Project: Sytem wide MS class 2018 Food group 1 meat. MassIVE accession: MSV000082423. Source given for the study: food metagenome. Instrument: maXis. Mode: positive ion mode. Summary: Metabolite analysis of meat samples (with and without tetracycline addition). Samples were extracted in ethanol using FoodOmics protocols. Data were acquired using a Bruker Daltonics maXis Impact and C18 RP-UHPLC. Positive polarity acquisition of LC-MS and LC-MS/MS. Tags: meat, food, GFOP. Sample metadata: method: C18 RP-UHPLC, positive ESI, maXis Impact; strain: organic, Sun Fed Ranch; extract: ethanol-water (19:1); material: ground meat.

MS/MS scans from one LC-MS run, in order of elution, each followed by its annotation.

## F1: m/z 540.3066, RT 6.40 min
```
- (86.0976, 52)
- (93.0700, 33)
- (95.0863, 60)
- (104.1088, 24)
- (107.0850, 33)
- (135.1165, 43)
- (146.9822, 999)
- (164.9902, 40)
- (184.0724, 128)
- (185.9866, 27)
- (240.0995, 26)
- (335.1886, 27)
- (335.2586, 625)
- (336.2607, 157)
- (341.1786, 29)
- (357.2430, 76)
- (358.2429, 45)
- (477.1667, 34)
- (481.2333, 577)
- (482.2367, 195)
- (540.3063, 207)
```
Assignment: Ion C26H48NNaO7P+, likely [M+Na]+ of C26H48NO7P; structure open.
Peaks:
  86.0976 = C5H12N+
  95.0863 = C7H11+
  135.1165 = C10H15+
  146.9822 = C2H5NaO4P+
  335.2586 = C21H35O3+
  357.2430 = C23H33O3+
  481.2333 = C23H39NaO7P+ loss of C3H9N
  540.3063 = C26H48NNaO7P+ (precursor)

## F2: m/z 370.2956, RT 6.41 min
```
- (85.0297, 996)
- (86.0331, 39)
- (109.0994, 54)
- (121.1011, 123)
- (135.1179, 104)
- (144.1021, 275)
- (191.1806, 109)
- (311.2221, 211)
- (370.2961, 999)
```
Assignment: Level 3: CAR 14:1 | C21H39NO4 | [M+H]+.
Peaks:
  121.1011 = C9H13+
  135.1179 = C10H15+
  144.1021 = C7H14NO2+
  191.1806 = C14H23+
  311.2221 = C18H31O4+ loss of C3H9N
  370.2961 = C21H40NO4+ (precursor)

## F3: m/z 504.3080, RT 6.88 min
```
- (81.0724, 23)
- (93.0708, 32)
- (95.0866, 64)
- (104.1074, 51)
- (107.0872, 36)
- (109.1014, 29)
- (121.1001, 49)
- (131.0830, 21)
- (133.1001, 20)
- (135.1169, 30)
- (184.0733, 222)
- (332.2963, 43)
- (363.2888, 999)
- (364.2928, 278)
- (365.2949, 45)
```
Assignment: Ion formula C25H47NO7P+; adduct and structure open. Class: Glycerophospholipids.
Peaks:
  95.0866 = C7H11+
  104.1074 = C5H14NO+
  184.0733 = C5H15NO4P+
  332.2963 = C22H38NO+
  363.2888 = C23H39O3+

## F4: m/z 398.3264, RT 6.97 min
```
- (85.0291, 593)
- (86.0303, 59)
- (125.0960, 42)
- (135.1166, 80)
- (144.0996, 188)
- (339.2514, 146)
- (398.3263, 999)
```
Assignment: Ion C23H44NO4+, likely [M]+ of C23H44NO4; structure open.
Peaks:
  85.0291 = C4H5O2+
  125.0960 = C8H13O+
  135.1166 = C10H15+
  398.3263 = C23H44NO4+ (precursor)

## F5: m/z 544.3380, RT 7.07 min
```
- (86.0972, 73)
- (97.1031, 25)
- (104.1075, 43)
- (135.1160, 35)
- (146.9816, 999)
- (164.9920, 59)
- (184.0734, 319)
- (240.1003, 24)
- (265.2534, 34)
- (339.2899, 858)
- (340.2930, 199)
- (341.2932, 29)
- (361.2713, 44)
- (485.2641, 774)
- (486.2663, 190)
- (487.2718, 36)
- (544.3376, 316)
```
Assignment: Ion formula C26H52NNaO7P+; adduct and structure open.
Peaks:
  86.0972 = C5H12N+
  104.1075 = C5H14NO+
  146.9816 = C2H5NaO4P+
  164.9920 = C2H7NaO5P+
  339.2899 = C21H39O3+
  361.2713 = C21H38NaO3+
  485.2641 = C23H43NaO7P+ loss of C3H9N
  544.3376 = C26H52NNaO7P+ (precursor)

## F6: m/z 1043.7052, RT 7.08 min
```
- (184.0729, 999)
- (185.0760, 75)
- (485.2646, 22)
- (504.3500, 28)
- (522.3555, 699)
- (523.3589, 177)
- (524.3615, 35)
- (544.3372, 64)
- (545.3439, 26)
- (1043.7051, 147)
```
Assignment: Ion formula C52H105N2O14P2+; adduct and structure open.
Peaks:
  184.0729 = C5H15NO4P+
  1043.7051 = C52H105N2O14P2+ (precursor)

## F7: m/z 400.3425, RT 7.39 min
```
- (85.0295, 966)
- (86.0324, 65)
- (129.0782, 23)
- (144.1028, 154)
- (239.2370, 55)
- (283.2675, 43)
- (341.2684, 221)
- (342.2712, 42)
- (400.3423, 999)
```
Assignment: Lipid CAR 16:0 (C23H45NO4, [M+H]+), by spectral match.
Peaks:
  85.0295 = C4H5O2+
  144.1028 = C7H14NO2+
  239.2370 = C16H31O+
  341.2684 = C20H37O4+ loss of C3H9N
  400.3423 = C23H46NO4+ (precursor)

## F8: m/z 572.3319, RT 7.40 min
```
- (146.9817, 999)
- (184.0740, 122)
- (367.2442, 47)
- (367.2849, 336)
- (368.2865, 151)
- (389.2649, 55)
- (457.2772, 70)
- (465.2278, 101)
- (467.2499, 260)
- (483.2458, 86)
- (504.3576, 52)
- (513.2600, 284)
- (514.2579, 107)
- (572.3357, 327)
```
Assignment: Ion C27H52NNaO8P+, likely [M+Na]+ of C27H52NO8P; structure open. Class: Glycerophospholipids.
Peaks:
  146.9817 = C2H5NaO4P+
  367.2849 = C22H39O4+
  513.2600 = C24H43NaO8P+ loss of C3H9N
  514.2579 = C23H42NNaO8P+ loss of C4H10
  572.3357 = C27H52NNaO8P+ (precursor)
Ranked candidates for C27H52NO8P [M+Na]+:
  CCCCCCCCC=CCCCCCCCC(=O)OCC(COP(=O)([O-])OCC[N+](C)(C)C)OC=O, p=10%
  none of these, p=90%

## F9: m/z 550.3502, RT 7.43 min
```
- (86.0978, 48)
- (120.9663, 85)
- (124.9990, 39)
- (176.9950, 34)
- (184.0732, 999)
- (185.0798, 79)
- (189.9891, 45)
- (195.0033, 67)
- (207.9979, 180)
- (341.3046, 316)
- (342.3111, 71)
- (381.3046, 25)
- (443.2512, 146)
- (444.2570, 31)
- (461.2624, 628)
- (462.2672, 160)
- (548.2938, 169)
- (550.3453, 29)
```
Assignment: Lipid PC 19:1 (C27H52NO8P, [M+H]+); chains and positions are not fixed. This ion alone may not settle the call.
Peaks:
  184.0732 = C5H15NO4P+
  341.3046 = C21H41O3+

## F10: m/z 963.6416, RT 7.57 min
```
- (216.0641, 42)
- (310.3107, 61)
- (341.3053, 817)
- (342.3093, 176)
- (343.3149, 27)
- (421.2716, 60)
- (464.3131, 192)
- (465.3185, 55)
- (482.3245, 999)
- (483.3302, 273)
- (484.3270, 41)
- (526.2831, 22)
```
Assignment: Ion formula C46H97N2O14P2+; adduct and structure open.
Peaks:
  216.0641 = C5H15NO6P+
  310.3107 = C20H40NO+
  341.3053 = C21H41O3+
  464.3131 = C23H47NO6P+
  482.3245 = C23H49NO7P+

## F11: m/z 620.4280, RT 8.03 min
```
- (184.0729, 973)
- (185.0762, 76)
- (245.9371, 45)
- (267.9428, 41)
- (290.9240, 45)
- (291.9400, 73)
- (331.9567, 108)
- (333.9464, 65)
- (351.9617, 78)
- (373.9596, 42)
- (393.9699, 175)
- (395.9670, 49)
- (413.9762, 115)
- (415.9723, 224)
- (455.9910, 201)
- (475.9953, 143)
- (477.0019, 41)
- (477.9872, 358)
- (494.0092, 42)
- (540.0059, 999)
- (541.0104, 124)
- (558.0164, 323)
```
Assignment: PC 24:1, C32H62NO8P, [M+H]+; phosphatidylcholine by its class-specific fragments.
Peaks:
  184.0729 = C5H15NO4P+

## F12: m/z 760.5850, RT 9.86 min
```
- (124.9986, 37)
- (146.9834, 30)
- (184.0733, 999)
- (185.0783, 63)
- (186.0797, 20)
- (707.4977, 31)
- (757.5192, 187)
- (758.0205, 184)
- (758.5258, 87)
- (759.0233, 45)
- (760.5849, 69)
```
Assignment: Lipid PC 34:1 (C42H82NO8P, [M+H]+); chains and positions are not fixed.
Peaks:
  184.0733 = C5H15NO4P+
  760.5849 = C42H83NO8P+ (precursor)
